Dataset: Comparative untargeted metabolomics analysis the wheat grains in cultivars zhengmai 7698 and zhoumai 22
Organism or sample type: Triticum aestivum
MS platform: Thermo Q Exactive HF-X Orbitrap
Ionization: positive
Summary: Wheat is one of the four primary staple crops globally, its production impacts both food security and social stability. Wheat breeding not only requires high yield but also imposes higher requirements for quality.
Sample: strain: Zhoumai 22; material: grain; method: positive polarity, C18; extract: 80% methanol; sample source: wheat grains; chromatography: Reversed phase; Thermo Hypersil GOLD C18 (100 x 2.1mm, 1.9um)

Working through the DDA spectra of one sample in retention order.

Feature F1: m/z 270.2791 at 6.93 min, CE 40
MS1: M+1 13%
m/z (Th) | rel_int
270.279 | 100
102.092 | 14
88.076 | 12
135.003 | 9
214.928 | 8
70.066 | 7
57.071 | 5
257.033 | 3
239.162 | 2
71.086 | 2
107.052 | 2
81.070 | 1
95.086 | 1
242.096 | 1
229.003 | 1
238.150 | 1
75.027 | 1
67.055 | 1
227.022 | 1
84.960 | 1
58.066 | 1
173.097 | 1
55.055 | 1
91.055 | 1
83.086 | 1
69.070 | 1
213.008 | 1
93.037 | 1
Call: Ion formula C17H36NO+; adduct and structure open. Estimated probability 0.99.
Peak formulas, by exact mass: 270.279: precursor | 102.092: C5H12NO+ | 95.086: C7H11+ | 88.076: C4H10NO+ | 83.086: C6H11+ | 81.070: C6H9+ | 71.086: C5H11+ | 70.066: C4H8N+ | 69.070: C5H9+ | 67.055: C5H7+ | 58.066: C3H8N+ | 57.071: C4H9+ | 55.055: C4H7+

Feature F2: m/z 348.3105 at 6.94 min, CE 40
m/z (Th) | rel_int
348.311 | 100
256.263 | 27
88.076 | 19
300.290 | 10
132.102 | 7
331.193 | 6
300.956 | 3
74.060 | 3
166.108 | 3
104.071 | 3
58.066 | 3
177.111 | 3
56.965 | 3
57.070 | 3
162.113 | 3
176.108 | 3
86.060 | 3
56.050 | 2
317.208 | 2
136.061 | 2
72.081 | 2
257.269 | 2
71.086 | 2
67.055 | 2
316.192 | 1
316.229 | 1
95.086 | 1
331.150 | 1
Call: Ion formula C19H42NO4+; adduct and structure open. Estimated probability 0.97.
Peak formulas, by exact mass: 348.311: precursor | 300.290: C18H38NO2+ loss of CH4O2 | 256.263: C16H34NO+ loss of C3H8O3 | 166.108: C6H16NO4+ | 162.113: C7H16NO3+ | 136.061: C4H10NO4+ | 132.102: C6H14NO2+ | 104.071: C4H10NO2+ | 95.086: C7H11+ | 88.076: C4H10NO+ | 86.060: C4H8NO+ | 74.060: C3H8NO+ | 72.081: C4H10N+ | 71.086: C5H11+ | 67.055: C5H7+ | 58.066: C3H8N+ | 57.070: C4H9+ | 56.050: C3H6N+

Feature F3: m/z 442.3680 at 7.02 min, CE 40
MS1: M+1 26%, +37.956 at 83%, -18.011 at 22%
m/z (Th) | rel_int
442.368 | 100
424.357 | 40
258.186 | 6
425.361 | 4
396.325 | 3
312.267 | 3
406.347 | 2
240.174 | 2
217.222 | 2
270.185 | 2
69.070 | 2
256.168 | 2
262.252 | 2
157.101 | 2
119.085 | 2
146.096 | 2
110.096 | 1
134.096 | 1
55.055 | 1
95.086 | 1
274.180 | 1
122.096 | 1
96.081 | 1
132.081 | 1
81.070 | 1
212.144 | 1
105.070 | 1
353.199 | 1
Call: Ion formula C29H48NO2+; adduct and structure open. Estimated probability 0.97.
Peak formulas, by exact mass: 442.368: precursor | 424.357: C29H46NO+ loss of H2O | 406.347: C29H44N+ loss of 2 H2O | 258.186: C17H24NO+ | 240.174: C17H22N+ | 157.101: C12H13+ | 146.096: C10H12N+ | 119.085: C9H11+ | 69.070: C5H9+

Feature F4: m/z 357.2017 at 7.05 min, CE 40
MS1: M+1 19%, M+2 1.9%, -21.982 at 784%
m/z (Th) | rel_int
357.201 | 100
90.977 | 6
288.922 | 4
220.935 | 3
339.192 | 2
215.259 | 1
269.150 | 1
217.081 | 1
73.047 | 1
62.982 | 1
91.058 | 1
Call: Unknown.

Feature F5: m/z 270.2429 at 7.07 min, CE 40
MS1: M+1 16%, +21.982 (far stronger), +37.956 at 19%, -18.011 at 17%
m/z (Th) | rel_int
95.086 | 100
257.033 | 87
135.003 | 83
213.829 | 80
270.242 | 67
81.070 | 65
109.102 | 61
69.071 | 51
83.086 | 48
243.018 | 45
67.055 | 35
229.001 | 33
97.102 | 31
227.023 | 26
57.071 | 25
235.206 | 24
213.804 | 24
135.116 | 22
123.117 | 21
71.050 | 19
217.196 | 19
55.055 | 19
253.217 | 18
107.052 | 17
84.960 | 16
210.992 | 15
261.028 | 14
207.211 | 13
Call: Ion formula C16H32NO2+; adduct and structure open. Estimated probability 0.98.
Peak formulas, by exact mass: 270.242: precursor | 253.217: C16H29O2+ loss of NH3 | 235.206: C16H27O+ loss of H2O + NH3 | 217.196: C16H25+ loss of 2 H2O + NH3 | 207.211: C15H27+ loss of CH5NO2 | 135.116: C10H15+ | 123.117: C9H15+ | 109.102: C8H13+ | 97.102: C7H13+ | 95.086: C7H11+ | 83.086: C6H11+ | 81.070: C6H9+ | 71.050: C4H7O+ | 69.071: C5H9+ | 67.055: C5H7+ | 57.071: C4H9+ | 55.055: C4H7+

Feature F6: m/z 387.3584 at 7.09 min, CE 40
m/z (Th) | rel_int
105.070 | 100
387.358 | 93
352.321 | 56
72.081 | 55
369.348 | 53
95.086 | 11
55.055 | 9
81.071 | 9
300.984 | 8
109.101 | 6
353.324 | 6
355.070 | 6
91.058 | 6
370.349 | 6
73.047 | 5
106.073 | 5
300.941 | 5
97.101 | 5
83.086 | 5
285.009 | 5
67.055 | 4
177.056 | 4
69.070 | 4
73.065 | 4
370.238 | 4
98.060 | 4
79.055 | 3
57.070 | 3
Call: Likely formula C22H46N2O3 ([M+H]+, ion C22H47N2O3+). Estimated probability 0.91.
Peak formulas, by exact mass: 387.358: precursor | 369.348: C22H45N2O2+ loss of H2O | 352.321: C22H42NO2+ loss of H2O + NH3 | 109.101: C8H13+ | 105.070: C8H9+ | 97.101: C7H13+ | 95.086: C7H11+ | 83.086: C6H11+ | 81.071: C6H9+ | 72.081: C4H10N+ | 67.055: C5H7+ | 55.055: C4H7+

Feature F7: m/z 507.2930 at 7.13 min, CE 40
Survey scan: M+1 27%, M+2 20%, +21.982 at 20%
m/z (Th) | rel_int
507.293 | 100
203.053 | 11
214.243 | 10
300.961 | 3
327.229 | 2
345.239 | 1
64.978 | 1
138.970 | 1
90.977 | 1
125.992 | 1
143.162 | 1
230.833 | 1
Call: Likely formula C26H44O8 ([M+Na]+, ion C26H44NaO8+). Estimated probability 0.94.
Peak formulas, by exact mass: 507.293: precursor | 327.229: C20H32NaO2+ | 203.053: C6H12NaO6+

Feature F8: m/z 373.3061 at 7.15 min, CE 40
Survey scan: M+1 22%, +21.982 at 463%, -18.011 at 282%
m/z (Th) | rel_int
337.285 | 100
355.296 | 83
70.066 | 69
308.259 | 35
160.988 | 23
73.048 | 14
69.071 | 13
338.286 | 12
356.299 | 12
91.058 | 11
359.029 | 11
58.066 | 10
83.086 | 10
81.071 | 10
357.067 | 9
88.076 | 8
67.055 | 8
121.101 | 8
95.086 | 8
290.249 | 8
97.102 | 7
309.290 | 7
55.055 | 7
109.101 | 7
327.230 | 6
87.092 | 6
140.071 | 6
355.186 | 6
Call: Likely formula C20H40N2O4 ([M+H]+, ion C20H41N2O4+). Estimated probability 0.83.
Peak formulas, by exact mass: 355.296: C20H39N2O3+ loss of H2O | 337.285: C20H37N2O2+ loss of 2 H2O | 309.290: C19H37N2O+ loss of CH2O2 + H2O | 308.259: C19H34NO2+ loss of CH7NO2 | 290.249: C19H32NO+ loss of CH9NO3 | 140.071: C7H10NO2+ | 121.101: C9H13+ | 109.101: C8H13+ | 97.102: C7H13+ | 95.086: C7H11+ | 88.076: C4H10NO+ | 87.092: C4H11N2+ | 83.086: C6H11+ | 81.071: C6H9+ | 70.066: C4H8N+ | 69.071: C5H9+ | 67.055: C5H7+ | 58.066: C3H8N+ | 55.055: C4H7+
